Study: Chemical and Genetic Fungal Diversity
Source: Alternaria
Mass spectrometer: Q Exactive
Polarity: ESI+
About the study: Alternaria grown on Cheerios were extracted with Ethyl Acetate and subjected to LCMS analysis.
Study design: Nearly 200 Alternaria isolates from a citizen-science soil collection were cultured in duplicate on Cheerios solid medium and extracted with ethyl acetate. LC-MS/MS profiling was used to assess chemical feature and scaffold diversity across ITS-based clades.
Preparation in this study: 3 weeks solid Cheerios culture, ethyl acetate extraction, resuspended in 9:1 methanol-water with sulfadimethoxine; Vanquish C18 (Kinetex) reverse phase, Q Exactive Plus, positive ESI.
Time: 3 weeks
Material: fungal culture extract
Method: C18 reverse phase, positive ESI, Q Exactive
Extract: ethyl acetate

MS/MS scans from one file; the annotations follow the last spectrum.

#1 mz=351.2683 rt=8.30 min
mz 351.2675 intensity 100 [C25H35O+ (precursor)] | mz 333.2570 intensity 26 [C25H33+ (loss of H2O)] | mz 323.2723 intensity 14 [C24H35+ (loss of CO)] | mz 295.2050 intensity 20 [C21H27O+ (loss of C4H8)] | mz 213.1635 intensity 10 [C16H21+] | mz 203.1791 intensity 13 [C15H23+] | mz 201.1635 intensity 13 [C15H21+] | mz 185.1323 intensity 10 [C14H17+] | mz 173.1324 intensity 10 [C13H17+] | mz 161.1322 intensity 14 [C12H17+] | mz 159.1166 intensity 14 [C12H15+] | mz 157.1009 intensity 13 [C12H13+] | mz 149.0959 intensity 12 [C10H13O+] | mz 147.1166 intensity 21 [C11H15+] | mz 145.1010 intensity 15 [C11H13+] | mz 135.1167 intensity 11 [C10H15+] | mz 133.1011 intensity 13 [C10H13+] | mz 131.0853 intensity 9 [C10H11+] | mz 121.1010 intensity 29 [C9H13+] | mz 119.0854 intensity 16 [C9H11+] | mz 109.1011 intensity 94 [C8H13+] | mz 107.0854 intensity 17 [C8H11+] | mz 105.0698 intensity 13 [C8H9+] | mz 95.0854 intensity 31 [C7H11+] | mz 93.0698 intensity 17 [C7H9+] | mz 81.0698 intensity 18 [C6H9+] | mz 69.0699 intensity 16 [C5H9+] | mz 67.0543 intensity 20 [C5H7+]
#2 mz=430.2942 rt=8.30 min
mz 430.2939 intensity 12 [C26H40NO4+ (precursor)] | mz 413.2872 intensity 14 | mz 412.2835 intensity 83 [C26H38NO3+ (loss of H2O)] | mz 394.2731 intensity 18 [C26H36NO2+ (loss of 2 H2O)] | mz 388.2838 intensity 6 [C24H38NO3+ (loss of C2H2O)] | mz 384.2884 intensity 5 [C25H38NO2+ (loss of CH2O2)] | mz 358.2368 intensity 12 [C22H32NO3+ (loss of C4H8O)] | mz 355.2133 intensity 4 | mz 340.2261 intensity 12 [C22H30NO2+ (loss of C4H10O2)] | mz 316.2266 intensity 7 [C20H30NO2+] | mz 261.1845 intensity 4 [C17H25O2+] | mz 243.1737 intensity 4 [C17H23O+] | mz 231.1737 intensity 4 [C16H23O+] | mz 225.1634 intensity 6 [C17H21+] | mz 224.1642 intensity 3 [C13H22NO2+] | mz 217.1947 intensity 4 [C16H25+] | mz 215.1105 intensity 6 | mz 214.1070 intensity 100 [C10H16NO4+] | mz 213.1633 intensity 6 [C16H21+] | mz 196.1329 intensity 6 [C11H18NO2+] | mz 196.0964 intensity 8 [C10H14NO3+] | mz 182.1173 intensity 25 [C10H16NO2+] | mz 170.1172 intensity 30 [C9H16NO2+] | mz 163.1477 intensity 6 [C12H19+] | mz 161.1321 intensity 10 [C12H17+] | mz 145.1009 intensity 3 [C11H13+] | mz 119.0854 intensity 4 [C9H11+] | mz 105.0697 intensity 3 [C8H9+]
#3 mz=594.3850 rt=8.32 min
mz 594.3850 intensity 51 [C30H52N5O7+ (precursor)] | mz 566.3895 intensity 7 [C29H52N5O6+ (loss of CO)] | mz 482.3044 intensity 7 | mz 481.3007 intensity 47 [C24H41N4O6+] | mz 467.2854 intensity 22 [C23H39N4O6+] | mz 454.3096 intensity 7 | mz 453.3064 intensity 49 [C23H41N4O5+] | mz 439.2906 intensity 27 [C22H39N4O5+] | mz 368.2538 intensity 10 [C19H34N3O4+] | mz 340.2223 intensity 10 [C17H30N3O4+] | mz 283.1649 intensity 7 [C14H23N2O4+] | mz 271.1649 intensity 14 [C13H23N2O4+] | mz 255.1700 intensity 6 [C13H23N2O3+] | mz 212.1278 intensity 13 [C11H18NO3+] | mz 199.1440 intensity 14 [C10H19N2O2+] | mz 195.1208 intensity 6 | mz 194.1173 intensity 100 [C11H16NO2+] | mz 184.1693 intensity 5 [C11H22NO+] | mz 175.1075 intensity 12 [C7H15N2O3+] | mz 166.1223 intensity 6 [C10H16NO+] | mz 157.0969 intensity 36 [C7H13N2O2+] | mz 143.0813 intensity 6 [C6H11N2O2+] | mz 114.0548 intensity 64 [C5H8NO2+] | mz 100.1119 intensity 11 [C6H14N+] | mz 86.0963 intensity 10 [C5H12N+] | mz 86.0599 intensity 16 [C4H8NO+] | mz 70.0651 intensity 6 [C4H8N+] | mz 58.0653 intensity 24 [C3H8N+]
#4 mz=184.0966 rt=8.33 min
mz 184.0963 intensity 100 [C9H14NO3+ (precursor)] | mz 167.1063 intensity 7 | mz 167.0700 intensity 24 [C9H11O3+ (loss of NH3)] | mz 166.0851 intensity 10 [C9H12NO2+ (loss of H2O)] | mz 165.0907 intensity 9 | mz 161.9693 intensity 6 | mz 157.0853 intensity 5 [C8H13O3+ (loss of HCN)] | mz 142.0862 intensity 7 [C7H12NO2+ (loss of C2H2O)] | mz 142.0495 intensity 9 [C6H8NO3+ (loss of C3H6)] | mz 141.9832 intensity 13 | mz 141.0545 intensity 6 [C7H9O3+ (loss of C2H5N)] | mz 140.9954 intensity 5 | mz 139.9877 intensity 7 | mz 139.0752 intensity 36 [C8H11O2+ (loss of CH3NO)] | mz 132.9666 intensity 7 | mz 125.0595 intensity 27 [C7H9O2+ (loss of C2H5NO)] | mz 121.1010 intensity 10 | mz 117.9795 intensity 12 | mz 116.9717 intensity 9 | mz 115.9638 intensity 7 | mz 114.9560 intensity 9 | mz 113.0232 intensity 6 [C5H5O3+ (loss of C4H9N)] | mz 97.0647 intensity 7 [C6H9O+ (loss of C3H5NO2)] | mz 93.0698 intensity 6 [C7H9+ (loss of C2H5NO3)] | mz 85.0282 intensity 6 [C4H5O2+ (loss of C5H9NO)] | mz 83.0490 intensity 5 [C5H7O+] | mz 81.0698 intensity 11 [C6H9+] | mz 72.0807 intensity 6 [C4H10N+]
#5 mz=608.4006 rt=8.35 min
mz 608.4007 intensity 46 [C31H54N5O7+ (precursor)] | mz 482.3042 intensity 10 | mz 481.3011 intensity 71 [C24H41N4O6+] | mz 454.3093 intensity 10 | mz 453.3063 intensity 74 [C23H41N4O5+] | mz 368.2546 intensity 13 [C19H34N3O4+] | mz 340.2222 intensity 12 [C17H30N3O4+] | mz 283.1646 intensity 6 [C14H23N2O4+] | mz 279.2062 intensity 4 [C16H27N2O2+] | mz 271.1648 intensity 16 [C13H23N2O4+] | mz 255.1699 intensity 7 [C13H23N2O3+] | mz 224.1641 intensity 5 [C13H22NO2+] | mz 213.1593 intensity 17 [C11H21N2O2+] | mz 212.1278 intensity 12 [C11H18NO3+] | mz 195.1206 intensity 5 | mz 194.1173 intensity 100 [C11H16NO2+] | mz 186.1121 intensity 4 [C9H16NO3+] | mz 184.1329 intensity 4 | mz 182.1172 intensity 5 [C10H16NO2+] | mz 175.1075 intensity 14 [C7H15N2O3+] | mz 166.1223 intensity 5 [C10H16NO+] | mz 157.0969 intensity 40 [C7H13N2O2+] | mz 114.0548 intensity 53 [C5H8NO2+] | mz 100.1119 intensity 20 [C6H14N+] | mz 86.0599 intensity 12 [C4H8NO+] | mz 70.0651 intensity 4 [C4H8N+] | mz 59.0493 intensity 13 [C3H7O+] | mz 58.0653 intensity 21 [C3H8N+]
#6 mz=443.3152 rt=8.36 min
mz 443.3149 intensity 100 [C28H43O4+ (precursor)] | mz 426.3048 intensity 10 | mz 425.3060 intensity 16 | mz 407.2964 intensity 6 | mz 283.1692 intensity 8 [C19H23O2+] | mz 214.1071 intensity 11 | mz 159.1165 intensity 6 [C12H15+] | mz 149.1322 intensity 7 [C11H17+] | mz 147.1165 intensity 6 [C11H15+] | mz 145.1009 intensity 6 [C11H13+] | mz 135.1165 intensity 8 [C10H15+] | mz 133.1010 intensity 7 [C10H13+] | mz 125.1324 intensity 6 | mz 123.1167 intensity 5 [C9H15+] | mz 121.1011 intensity 8 [C9H13+] | mz 119.0854 intensity 8 [C9H11+] | mz 109.1010 intensity 12 [C8H13+] | mz 107.0853 intensity 11 [C8H11+] | mz 105.0697 intensity 6 [C8H9+] | mz 97.0647 intensity 8 [C6H9O+] | mz 95.0854 intensity 14 [C7H11+] | mz 93.0697 intensity 7 [C7H9+] | mz 85.0647 intensity 7 | mz 83.0854 intensity 28 [C6H11+] | mz 81.0698 intensity 18 [C6H9+] | mz 69.0699 intensity 62 [C5H9+] | mz 57.0701 intensity 12 [C4H9+] | mz 55.0545 intensity 7 [C4H7+]
#7 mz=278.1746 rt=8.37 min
mz 278.1745 intensity 100 [C16H24NO3+ (precursor)] | mz 208.0965 intensity 3 [C11H14NO3+ (loss of C5H10)] | mz 182.0809 intensity 3 [C9H12NO3+ (loss of C7H12)] | mz 168.0653 intensity 1 [C8H10NO3+] | mz 154.0496 intensity 5 [C7H8NO3+] | mz 149.1321 intensity 2 [C11H17+] | mz 149.0229 intensity 1 [C8H5O3+] | mz 147.1166 intensity 1 [C11H15+] | mz 140.0340 intensity 14 [C6H6NO3+] | mz 137.1323 intensity 1 [C10H17+] | mz 135.1166 intensity 3 [C10H15+] | mz 133.1008 intensity 1 [C10H13+] | mz 123.1166 intensity 2 [C9H15+] | mz 121.1010 intensity 3 [C9H13+] | mz 119.0854 intensity 1 [C9H11+] | mz 109.1010 intensity 3 [C8H13+] | mz 107.0854 intensity 3 [C8H11+] | mz 105.0697 intensity 1 [C8H9+] | mz 97.1011 intensity 3 [C7H13+] | mz 95.0854 intensity 7 [C7H11+] | mz 93.0698 intensity 4 [C7H9+] | mz 91.0540 intensity 1 [C7H7+] | mz 83.0854 intensity 1 [C6H11+] | mz 81.0698 intensity 7 [C6H9+] | mz 79.0541 intensity 2 [C6H7+] | mz 69.0699 intensity 2 [C5H9+] | mz 67.0543 intensity 5 [C5H7+] | mz 55.0544 intensity 1 [C4H7+]
#8 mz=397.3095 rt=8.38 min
mz 397.3092 intensity 85 [C27H41O2+ (precursor)] | mz 379.2986 intensity 27 [C27H39O+ (loss of H2O)] | mz 283.2414 intensity 25 [C21H31+] | mz 271.2052 intensity 12 [C19H27O+] | mz 254.1981 intensity 13 | mz 253.1947 intensity 100 [C19H25+] | mz 215.1792 intensity 36 [C16H23+] | mz 213.1635 intensity 16 [C16H21+] | mz 200.0915 intensity 24 | mz 181.1220 intensity 12 [C11H17O2+] | mz 168.1016 intensity 17 | mz 161.1322 intensity 31 [C12H17+] | mz 159.1165 intensity 21 [C12H15+] | mz 157.1010 intensity 14 [C12H13+] | mz 149.1322 intensity 16 [C11H17+] | mz 147.1165 intensity 38 [C11H15+] | mz 145.1010 intensity 17 [C11H13+] | mz 143.0853 intensity 14 [C11H11+] | mz 135.1166 intensity 17 [C10H15+] | mz 133.1010 intensity 12 [C10H13+] | mz 121.1010 intensity 12 [C9H13+] | mz 119.0854 intensity 11 [C9H11+] | mz 109.1010 intensity 19 [C8H13+] | mz 105.0698 intensity 12 [C8H9+] | mz 99.0803 intensity 14 [C6H11O+] | mz 95.0854 intensity 14 [C7H11+] | mz 81.0698 intensity 22 [C6H9+] | mz 69.0699 intensity 46 [C5H9+]
#9 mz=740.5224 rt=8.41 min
mz 600.5052 intensity 13 | mz 599.5020 intensity 46 [C39H67O4+] | mz 337.2731 intensity 6 [C21H37O3+] | mz 310.2814 intensity 12 | mz 309.2780 intensity 100 [C20H37O2+] | mz 306.2785 intensity 12 [C20H36NO+] | mz 263.2366 intensity 4 [C18H31O+] | mz 177.1119 intensity 4 | mz 161.1320 intensity 3 | mz 147.1164 intensity 3 | mz 137.1323 intensity 3 | mz 135.1167 intensity 4 | mz 133.1007 intensity 4 | mz 133.0857 intensity 13 | mz 123.1166 intensity 7 [C9H15+] | mz 121.1010 intensity 6 [C9H13+] | mz 109.1010 intensity 11 [C8H13+] | mz 107.0853 intensity 5 [C8H11+] | mz 97.1010 intensity 5 [C7H13+] | mz 95.0853 intensity 21 [C7H11+] | mz 93.0697 intensity 7 [C7H9+] | mz 89.0595 intensity 21 | mz 83.0853 intensity 7 [C6H11+] | mz 81.0697 intensity 26 [C6H9+] | mz 79.0541 intensity 4 [C6H7+] | mz 69.0698 intensity 9 [C5H9+] | mz 67.0542 intensity 19 [C5H7+] | mz 55.0545 intensity 4 [C4H7+]
#10 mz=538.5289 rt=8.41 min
mz 538.5301 intensity 100 [C33H68N3O2+ (precursor)] | mz 521.5037 intensity 2 | mz 520.5186 intensity 2 | mz 397.3668 intensity 3 | mz 338.3411 intensity 8 [C22H44NO+] | mz 300.2892 intensity 5 [C18H38NO2+] | mz 284.2661 intensity 4 | mz 283.2621 intensity 36 [C18H35O2+] | mz 282.2787 intensity 17 [C18H36NO+] | mz 255.2430 intensity 2 | mz 185.1727 intensity 6 | mz 184.1693 intensity 100 [C11H22NO+] | mz 170.1536 intensity 2 | mz 127.1115 intensity 4 [C8H15O+] | mz 89.0596 intensity 3 | mz 72.0807 intensity 3 | mz 62.0602 intensity 5 [C2H8NO+] | mz 57.0701 intensity 3
#11 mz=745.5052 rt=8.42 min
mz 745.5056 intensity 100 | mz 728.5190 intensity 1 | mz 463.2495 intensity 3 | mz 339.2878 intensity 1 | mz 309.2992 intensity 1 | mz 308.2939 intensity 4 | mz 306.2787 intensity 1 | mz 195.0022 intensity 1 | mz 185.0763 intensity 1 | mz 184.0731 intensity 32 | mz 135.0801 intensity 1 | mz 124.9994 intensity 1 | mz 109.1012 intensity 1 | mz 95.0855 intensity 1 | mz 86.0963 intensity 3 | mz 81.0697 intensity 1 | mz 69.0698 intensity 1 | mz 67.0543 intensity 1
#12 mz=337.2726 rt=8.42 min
mz 337.2726 intensity 100 [C21H37O3+ (precursor)] | mz 296.2939 intensity 5 | mz 263.2365 intensity 6 [C18H31O+ (loss of C3H6O2)] | mz 175.1478 intensity 5 [C13H19+] | mz 161.1324 intensity 6 [C12H17+] | mz 149.1322 intensity 6 [C11H17+] | mz 147.1166 intensity 7 [C11H15+] | mz 137.1323 intensity 5 [C10H17+] | mz 135.1166 intensity 8 [C10H15+] | mz 133.1010 intensity 9 [C10H13+] | mz 123.1166 intensity 12 [C9H15+] | mz 121.1010 intensity 11 [C9H13+] | mz 119.0854 intensity 7 [C9H11+] | mz 109.1010 intensity 24 [C8H13+] | mz 107.0854 intensity 11 [C8H11+] | mz 105.0697 intensity 6 [C8H9+] | mz 97.1011 intensity 13 [C7H13+] | mz 95.0854 intensity 46 [C7H11+] | mz 93.0698 intensity 13 [C7H9+] | mz 91.0540 intensity 6 [C7H7+] | mz 83.0854 intensity 22 [C6H11+] | mz 81.0698 intensity 49 [C6H9+] | mz 79.0542 intensity 8 [C6H7+] | mz 69.0699 intensity 30 [C5H9+] | mz 67.0543 intensity 36 [C5H7+] | mz 57.0701 intensity 6 [C4H9+] | mz 57.0337 intensity 13 [C3H5O+] | mz 55.0545 intensity 15 [C4H7+]

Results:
1 (351.2683): Composition C25H35O+; not identified further.
2 (430.2942): [M+H]+ of C26H39NO4; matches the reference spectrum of CCC(C)c1c(O)c(C(=O)C2C3C(C)CC(C)CC3C=CC2C2(C)OC2C)c(O)n1C.
3 (594.3850): Ion C30H52N5O7+, likely [M+H]+ of C30H51N5O7; structure open.
Chance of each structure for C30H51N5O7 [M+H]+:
Destruxin B, CCC(C)C1N=C(O)C2CCCN2C(=O)C(CC(C)C)OC(=O)CCN=C(O)C(C)N(C)C(=O)C(C(C)C)N(C)C1=O (10%)
Bursaphelocide-B, CCC(C)C1N=C(O)C2CCCN2C(=O)C(C(C)CC)OC(=O)CCN=C(O)C(C)N(C)C(=O)C(C(C)C)N(C)C1=O (5%)
other (85%)
4 (184.0966): Composition C9H14NO3+; not identified further.
5 (608.4006): Ion C31H54N5O7+, likely [M+H]+ of C31H53N5O7; structure open. Likely class: Peptidomimetics.
Chance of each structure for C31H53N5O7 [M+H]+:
CCC(C)C1NC(=O)C2CCCN2C(=O)C(C(C)CC)OC(=O)CCNC(=O)C(C)N(C)C(=O)C(C(C)CC)N(C)C1=O (7%)
CCC(C)C1N=C(O)C2CCCN2C(=O)C(CC(C)C)OC(=O)CCN=C(O)C(C)N(C)C(=O)C(C(C)CC)N(C)C1=O (6%)
other (87%)
6 (443.3152): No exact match. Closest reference: Ergosterol peroxide, CC(C)C(C)C=CC(C)C1CCC2C1(C)CCC1C23C=CC2(CC(O)CCC12C)OO3 ([M+H]+ 429.3363), shifted by +13.9793 (+O -H2). That gives C28H42O4 ([M+H]+). The formula is firmer than the structure.
7 (278.1746): Ion C16H24NO3+, likely [M+H]+ of C16H23NO3; structure open.
Chance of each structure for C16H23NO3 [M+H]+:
Cordypyridone B, C=CC1(C)CC(C)CC(C)C1c1c(O)ccn(O)c1=O (33%)
CC1CC(C)C2c3c(ccn(O)c3=O)OC(C)C2(C)C1 (16%)
C=CCC1CC(C)CC(C)C1c1c(O)ccn(O)c1=O (12%)
Hypocrellutin A, CC1CC(C)C2c3c(ccn(O)c3=O)OC(C)(C1)C2C (10%)
other (29%)
8 (397.3095): Composition C27H41O2+; not identified further.
9 (740.5224): Fragments are those of a phosphatidylethanolamine. Mass fits PE 36:4, C41H74NO8P, as [M+H]+.
10 (538.5289): Ion C33H68N3O2+, likely [M+H]+ of C33H67N3O2; structure open.
Chance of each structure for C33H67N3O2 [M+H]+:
CCCCCCCCCCCCCCCCCC(=O)NCCCCNCCCNC(=O)CCCCCCC (in silico) (18%)
other (82%)
11 (745.5052): Unassigned.
12 (337.2726): Composition C21H37O3+; not identified further.
